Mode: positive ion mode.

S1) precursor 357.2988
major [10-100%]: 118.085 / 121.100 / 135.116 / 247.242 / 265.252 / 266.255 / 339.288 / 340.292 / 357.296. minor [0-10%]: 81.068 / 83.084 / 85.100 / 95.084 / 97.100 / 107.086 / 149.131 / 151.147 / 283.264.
Lipid MG 18:1 (C21H40O4, [M+H]+), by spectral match. Belongs to monoacylglycerol. Elutes at 7.3 min.
Fragment ions: m/z 81.068 C6H9+; m/z 83.084 C6H11+; m/z 85.100 C6H13+; m/z 95.084 C7H11+; m/z 97.100 C7H13+; m/z 121.100 C9H13+; m/z 135.116 C10H15+; m/z 149.131 C11H17+; m/z 151.147 C11H19+; m/z 247.242 C18H31+; m/z 265.252 C18H33O+; m/z 339.288 C21H39O3+; m/z 357.296 C21H41O4+ precursor

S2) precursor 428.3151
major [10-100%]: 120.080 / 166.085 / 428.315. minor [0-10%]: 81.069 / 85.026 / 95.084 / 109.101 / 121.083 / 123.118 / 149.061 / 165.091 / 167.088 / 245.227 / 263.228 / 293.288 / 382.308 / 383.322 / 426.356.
Lipid FA 18:2 amide of phenylalanine (C27H41NO3, [M+H]+), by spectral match. The chain is known only by its carbons and double bonds. Belongs to N-acyl amide. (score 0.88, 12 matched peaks). Elutes at 7.3 min.
Fragment ions: m/z 81.069 C6H9+; m/z 95.084 C7H11+; m/z 109.101 C8H13+; m/z 120.080 C8H10N+; m/z 166.085 C9H12NO2+; m/z 382.308 C26H40NO+; m/z 428.315 C27H42NO3+ precursor

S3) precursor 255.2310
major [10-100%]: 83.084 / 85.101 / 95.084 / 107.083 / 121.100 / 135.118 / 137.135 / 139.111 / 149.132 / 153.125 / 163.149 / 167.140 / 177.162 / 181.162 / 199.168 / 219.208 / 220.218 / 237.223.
Ion formula C16H31O2+; adduct and structure open. May be an in-source fragment. (p = 1.00). Elutes at 7.1 min.
Fragment ions: m/z 83.084 C6H11+; m/z 85.101 C6H13+; m/z 95.084 C7H11+; m/z 121.100 C9H13+; m/z 139.111 C9H15O+; m/z 153.125 C10H17O+; m/z 177.162 C13H21+; m/z 199.168 C12H23O2+; m/z 219.208 C16H27+

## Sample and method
Species: Homo sapiens
MS platform: maXis impact HD
Study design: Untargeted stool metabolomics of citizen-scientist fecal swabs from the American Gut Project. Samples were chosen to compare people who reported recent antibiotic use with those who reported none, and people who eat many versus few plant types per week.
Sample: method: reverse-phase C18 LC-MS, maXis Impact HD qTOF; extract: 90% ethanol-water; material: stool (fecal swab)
Project: American Gut Phase 1 - Metabolomics
